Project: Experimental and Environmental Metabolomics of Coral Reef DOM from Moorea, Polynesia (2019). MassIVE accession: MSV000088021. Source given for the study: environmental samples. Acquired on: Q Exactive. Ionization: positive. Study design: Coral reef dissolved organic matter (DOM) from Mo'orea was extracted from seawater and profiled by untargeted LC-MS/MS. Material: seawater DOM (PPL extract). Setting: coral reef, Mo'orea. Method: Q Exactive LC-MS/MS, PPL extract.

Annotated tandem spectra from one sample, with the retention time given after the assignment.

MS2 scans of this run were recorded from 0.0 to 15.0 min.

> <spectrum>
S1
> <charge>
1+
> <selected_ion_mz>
338.2325
81.070, 15 C6H9+
93.070, 9 C7H9+
95.085, 19 C7H11+
105.070, 8 C8H9+
107.086, 14 C8H11+
109.101, 16 C8H13+
119.086, 13 C9H11+
121.101, 15 C9H13+
123.117, 28 C9H15+
133.101, 11 C10H13+
135.081, 10 C9H11O+
135.117, 16 C10H15+
145.101, 14 C11H13+ loss of C8H19NO4
147.117, 8 C11H15+ loss of C8H17NO4
159.117, 11 C12H15+ loss of C7H17NO4
163.112, 10 C11H15O+ loss of C8H17NO3
173.132, 10 C13H17+ loss of C6H15NO4
201.127, 8
201.164, 16 C15H21+ loss of C4H11NO4
219.138, 9 C14H19O2+ loss of C5H13NO2
243.139, 10 C16H19O2+ loss of C3H13NO2
247.134, 13
257.154, 8 C17H21O2+ loss of C2H11NO2
257.190, 14 C18H25O+ loss of CH7NO3
261.150, 12
271.133, 8
275.165, 13 C17H23O3+ loss of C2H9NO
275.201, 42 C18H27O2+ loss of CH5NO2
285.185, 18 C19H25O2+ loss of 2 H2O + NH3
289.144, 8
293.211, 60 C18H29O3+ loss of CH3NO
303.159, 15
303.195, 29 C19H27O3+ loss of H2O + NH3
321.170, 36
321.206, 100 C19H29O4+ loss of NH3
338.235, 18 C19H32NO4+ (precursor)
Annotation: Ion C19H32NO4+, likely [M+NH4]+ of C19H28O4; structure open. (p = 0.91). It comes off at 9.5 min.

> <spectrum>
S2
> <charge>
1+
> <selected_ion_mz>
345.2061
81.070, 8 C6H9+
93.070, 8 C7H9+
95.086, 8 C7H11+
105.070, 13 C8H9+
107.086, 8 C8H11+
109.101, 7 C8H13+
119.086, 8 C9H11+
121.101, 10 C9H13+
123.081, 7 C8H11O+
133.065, 9 C9H9O+
133.101, 9 C10H13+
135.081, 7 C9H11O+
137.096, 9 C9H13O+
145.101, 6 C11H13+
147.081, 6 C10H11O+ loss of C11H18O3
157.102, 7 C12H13+ loss of C9H16O4
159.080, 6 C11H11O+ loss of C10H18O3
159.117, 6 C12H15+ loss of C9H14O4
161.096, 8 C11H13O+ loss of C10H16O3
165.091, 98 C10H13O2+ loss of C11H16O2
183.117, 6 C14H15+ loss of C7H14O4
197.097, 6 C14H13O+ loss of C7H16O3
211.112, 8 C15H15O+ loss of C6H14O3
215.107, 6 C14H15O2+ loss of C7H14O2
229.122, 7 C15H17O2+ loss of C6H12O2
239.107, 6
253.160, 8 C18H21O+ loss of C3H8O3
257.118, 7 C16H17O3+ loss of C5H12O
285.186, 5 C19H25O2+ loss of C2H4O2
295.169, 6 C20H23O2+ loss of CH6O2
299.164, 6 C19H23O3+ loss of C2H6O
309.185, 6 C21H25O2+ loss of 2 H2O
313.180, 7 C20H25O3+ loss of CH4O
327.159, 6
327.196, 14 C21H27O3+ loss of H2O
345.207, 100 C21H29O4+ (precursor)
Annotation: The ion is C21H29O4+. (p = 1.00). It comes off at 9.0 min.

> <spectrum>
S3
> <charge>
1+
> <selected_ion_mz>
288.2534
88.076, 31 C4H10NO+
102.055, 3 C4H8NO2+ loss of C12H26O
116.071, 3 C5H10NO2+ loss of C11H24O
120.066, 6 C4H10NO3+ loss of C12H24
226.253, 21 C15H32N+ loss of CH2O3
242.248, 34 C15H32NO+ loss of CH2O2
270.243, 5 C16H32NO2+ loss of H2O
288.254, 100 C16H34NO3+ (precursor)
Annotation: The ion is C16H34NO3+. (p = 1.00). It comes off at 8.8 min.

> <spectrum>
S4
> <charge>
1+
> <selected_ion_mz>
461.2659
135.080, 14 C9H11O+
161.096, 4 C11H13O+
173.096, 13 C12H13O+
209.117, 16 C12H17O3+
234.113, 100 C13H16NO3+
Annotation: Ion C25H37N2O6+, likely [M+NH4]+ of C25H33NO6; structure open. Likely class: Benzene and substituted derivatives. (p = 0.93). It comes off at 9.5 min.
Chance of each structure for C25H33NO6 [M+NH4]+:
- CC(C)OCC(O)COc1ccc(C(C)(C)c2ccc(OCC3CNC(=O)O3)cc2)cc1 (in silico) (0.20)
- none of these (0.80)

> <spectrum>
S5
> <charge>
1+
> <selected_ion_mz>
478.4106
88.076, 7 C4H10NO+
102.091, 6 C5H12NO+
132.102, 3 C6H14NO2+
146.118, 3 C7H16NO2+
284.295, 57 C18H38NO+ loss of C8H18O5
328.321, 28 C20H42NO2+ loss of C6H14O4
372.347, 12 C22H46NO3+ loss of C4H10O3
416.374, 8 C24H50NO4+ loss of C2H6O2
460.400, 10 C26H54NO5+ loss of H2O
478.411, 100 C26H56NO6+ (precursor)
Annotation: Ion C26H56NO6+, likely [M+H]+ of C26H55NO6; structure open. (p = 0.82). It comes off at 9.6 min.
Chance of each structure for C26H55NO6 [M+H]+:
- CCCCCCCCCCCCCCN(CCOCCO)CCOCCOCCOCCO (in silico) (0.05)
- CCCCCCCCCCCCCCN(CCOCCOCCO)CCOCCOCCO (in silico) (0.05)
- none of these (0.90)

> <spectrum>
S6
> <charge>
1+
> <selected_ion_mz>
506.4203
81.070, 5 C6H9+
84.081, 7 C5H10N+
91.054, 5 C7H7+
93.070, 9 C7H9+
95.086, 8 C7H11+
99.044, 5 C5H7O2+
105.070, 5 C8H9+
107.086, 5 C8H11+
109.065, 4 C7H9O+
109.101, 6 C8H13+
119.085, 7 C9H11+
121.101, 7 C9H13+
123.080, 5 C8H11O+
131.085, 4 C10H11+
133.101, 5 C10H13+
135.080, 4 C9H11O+
145.101, 6 C11H13+
157.101, 5 C12H13+
159.117, 5 C12H15+
173.096, 4 C12H13O+
183.117, 5 C14H15+
362.307, 6
470.400, 18 C31H52NO2+ loss of 2 H2O
488.410, 96 C31H54NO3+ loss of H2O
506.420, 100 C31H56NO4+ (precursor)
Annotation: The ion is C31H56NO4+. (p = 0.90). It comes off at 9.3 min.

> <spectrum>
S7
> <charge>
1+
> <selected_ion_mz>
199.1691
79.054, 10 C6H7+ loss of C6H16O2
81.070, 81 C6H9+ loss of C6H14O2
83.086, 21 C6H11+ loss of C6H12O2
85.065, 11 C5H9O+ loss of C7H14O
93.070, 25 C7H9+ loss of C5H14O2
95.086, 27 C7H11+ loss of C5H12O2
97.065, 3 C6H9O+ loss of C6H14O
97.101, 8 C7H13+ loss of C5H10O2
99.081, 9 C6H11O+ loss of C6H12O
106.992, 3
107.086, 48 C8H11+ loss of C4H12O2
109.101, 14 C8H13+ loss of C4H10O2
111.044, 4
111.081, 5 C7H11O+ loss of C5H12O
121.101, 31 C9H13+ loss of C3H10O2
123.117, 31 C9H15+ loss of C3H8O2
125.003, 6
125.096, 5 C8H13O+ loss of C4H10O
135.080, 4
135.117, 14 C10H15+ loss of C2H8O2
137.133, 8 C10H17+ loss of C2H6O2
139.075, 5
139.112, 4 C9H15O+ loss of C3H8O
143.086, 6
157.101, 9
158.003, 6
163.148, 42 C12H19+ loss of 2 H2O
170.178, 4
171.117, 5
181.085, 4
181.159, 5 C12H21O+ loss of H2O
199.169, 100 C12H23O2+ (precursor)
Annotation: The ion is C12H23O2+. (p = 1.00). It comes off at 8.8 min.

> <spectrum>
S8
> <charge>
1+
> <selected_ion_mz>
302.2691
88.076, 36 C4H10NO+
116.071, 3 C5H10NO2+ loss of C12H26O
134.081, 6 C5H12NO3+ loss of C12H24
242.248, 35 C15H32NO+ loss of C2H4O2
284.259, 4 C17H34NO2+ loss of H2O
302.269, 100 C17H36NO3+ (precursor)
Annotation: The ion is C17H36NO3+. Likely class: Carboxylic acids and derivatives. (p = 1.00). It comes off at 9.1 min.

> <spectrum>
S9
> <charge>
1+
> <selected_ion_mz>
434.3842
88.076, 6 C4H10NO+
102.091, 6 C5H12NO+
132.102, 2 C6H14NO2+
146.118, 3 C7H16NO2+
284.295, 50 C18H38NO+ loss of C6H14O4
328.321, 26 C20H42NO2+ loss of C4H10O3
372.347, 13 C22H46NO3+ loss of C2H6O2
416.374, 6 C24H50NO4+ loss of H2O
434.384, 100 C24H52NO5+ (precursor)
Annotation: The ion is C24H52NO5+. (p = 1.00). It comes off at 9.6 min.

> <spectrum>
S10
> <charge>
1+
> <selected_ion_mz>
420.2777
138.022, 32 C3H8NO3S+
156.033, 100 C3H10NO4S+
226.253, 16
Annotation: Level 3: related to FA 18:1 amide of taurine, with +CH2O (+30.0106 Da). That gives C21H41NO5S ([M+H]+). The formula is firmer than the structure. It comes off at 9.0 min.

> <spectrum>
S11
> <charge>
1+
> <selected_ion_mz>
450.3789
83.049, 2 C5H7O+
88.076, 5 C4H10NO+
101.060, 3 C5H9O2+
102.091, 4 C5H12NO+
111.044, 9 C6H7O2+
115.075, 3 C6H11O2+
129.055, 7 C6H9O3+
132.102, 2 C6H14NO2+
143.070, 9 C7H11O3+
146.118, 4 C7H16NO2+
147.065, 3 C6H11O4+
161.081, 10 C7H13O4+
183.102, 3 C10H15O3+
201.112, 6 C10H17O4+
212.238, 2 C14H30N+
215.128, 15 C11H19O4+
256.264, 40 C16H34NO+ loss of C8H18O5
300.290, 35 C18H38NO2+ loss of C6H14O4
344.316, 2 C20H42NO3+ loss of C4H10O3
388.342, 11 C22H46NO4+ loss of C2H6O2
415.210, 2
432.311, 3
432.369, 7 C24H50NO5+ loss of H2O
450.379, 100 C24H52NO6+ (precursor)
Annotation: The ion is C24H52NO6+. (p = 0.99). It comes off at 8.9 min.

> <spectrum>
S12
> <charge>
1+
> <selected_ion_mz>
319.2956
81.070, 12 C6H9+
93.070, 9 C7H9+
95.086, 17 C7H11+
105.070, 9 C8H9+
107.086, 14 C8H11+
109.065, 7 C7H9O+
109.101, 13 C8H13+
113.060, 30 C6H9O2+
114.063, 17
119.085, 11 C9H11+
121.101, 16 C9H13+ loss of C8H26N2O3
133.101, 11 C10H13+ loss of C7H26N2O3
135.117, 8 C10H15+ loss of C7H24N2O3
145.101, 11 C11H13+ loss of C6H26N2O3
147.117, 9 C11H15+ loss of C6H24N2O3
149.096, 7 C10H13O+ loss of C7H26N2O2
157.101, 10
159.117, 11 C12H15+ loss of C5H24N2O3
171.117, 8
173.096, 7
173.133, 10 C13H17+ loss of C4H22N2O3
175.148, 7 C13H19+ loss of C4H20N2O3
185.133, 8
199.112, 8
199.148, 7
210.185, 18
213.128, 7
241.159, 7
242.212, 100 C14H28NO2+ loss of C3H11NO
255.174, 7
255.243, 8 C15H31N2O+ loss of C2H8O2
259.170, 9
273.185, 13
283.169, 10
301.180, 22
301.216, 10
Annotation: The ion is C17H39N2O3+. Another ion of the same compound would help confirm this. (p = 0.93). It comes off at 9.4 min.

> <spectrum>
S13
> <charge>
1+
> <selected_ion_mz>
406.3526
84.081, 12 C5H10N+
88.076, 9 C4H10NO+
102.091, 8 C5H12NO+
216.087, 5
239.144, 5
256.264, 79 C16H34NO+ loss of C6H14O4
257.153, 5
300.290, 6 C18H38NO2+ loss of C4H10O3
343.192, 4
371.185, 5
371.222, 3
388.343, 11 C22H46NO4+ loss of H2O
389.196, 5
406.353, 100 C22H48NO5+ (precursor)
Annotation: The ion is C22H48NO5+. (p = 1.00). It comes off at 8.8 min.

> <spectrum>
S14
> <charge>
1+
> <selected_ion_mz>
346.3317
88.076, 4 C4H10NO+
102.091, 3 C5H12NO+
240.269, 67 C16H34N+ loss of C4H10O3
284.295, 23 C18H38NO+ loss of C2H6O2
346.332, 100 C20H44NO3+ (precursor)
Annotation: Ion C20H44NO3+, likely [M+H]+ of C20H43NO3; structure open. (p = 0.82). It comes off at 9.6 min.
Chance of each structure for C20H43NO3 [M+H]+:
- 2-[2-(2-hydroxyethoxy)ethyl-tetradecylamino]ethanol, CCCCCCCCCCCCCCN(CCO)CCOCCO (0.46)
- none of these (0.54)

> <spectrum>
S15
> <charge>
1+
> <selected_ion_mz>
362.3267
88.076, 3 C4H10NO+
102.092, 2 C5H12NO+
132.102, 4 C6H14NO2+
146.118, 5 C7H16NO2+
212.237, 2 C14H30N+ loss of C6H14O4
256.264, 15 C16H34NO+ loss of C4H10O3
300.290, 42 C18H38NO2+ loss of C2H6O2
345.169, 2
362.327, 100 C20H44NO4+ (precursor)
Annotation: The ion is C20H44NO4+. Likely class: Organonitrogen compounds. (p = 0.97). It comes off at 8.7 min.

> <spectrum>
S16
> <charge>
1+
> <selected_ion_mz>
331.2746
81.070, 9 C6H9+
85.101, 6 C6H13+
93.070, 6 C7H9+
95.086, 15 C7H11+
105.070, 5 C8H9+
107.086, 8 C8H11+
109.101, 14 C8H13+
113.096, 8 C7H13O+
119.086, 8 C9H11+
121.101, 11 C9H13+
123.117, 5 C9H15+
133.101, 6 C10H13+ loss of C11H22N2O
135.117, 5 C10H15+ loss of C11H20N2O
139.112, 5 C9H15O+ loss of C12H20N2
145.101, 10 C11H13+ loss of C10H22N2O
147.117, 10 C11H15+ loss of C10H20N2O
149.133, 7 C11H17+ loss of C10H18N2O
159.117, 6 C12H15+ loss of C9H20N2O
161.133, 7 C12H17+ loss of C9H18N2O
163.148, 31 C12H19+ loss of C9H16N2O
171.117, 6 C13H15+ loss of C8H20N2O
173.133, 11 C13H17+ loss of C8H18N2O
175.148, 11 C13H19+ loss of C8H16N2O
187.148, 6 C14H19+ loss of C7H16N2O
201.164, 9 C15H21+ loss of C6H14N2O
215.180, 16 C16H23+ loss of C5H12N2O
229.195, 8 C17H25+ loss of C4H10N2O
245.227, 5 C18H29+ loss of C3H6N2O
271.169, 4
271.242, 41 C20H31+ loss of CH4N2O
277.217, 10
285.185, 5
295.227, 13
313.180, 8
314.248, 7 C21H32NO+ loss of NH3
331.275, 100 C21H35N2O+ (precursor)
Annotation: Tentative composition C21H35N2O+. Another ion of the same compound would help confirm this. (p = 0.56). It comes off at 9.3 min.
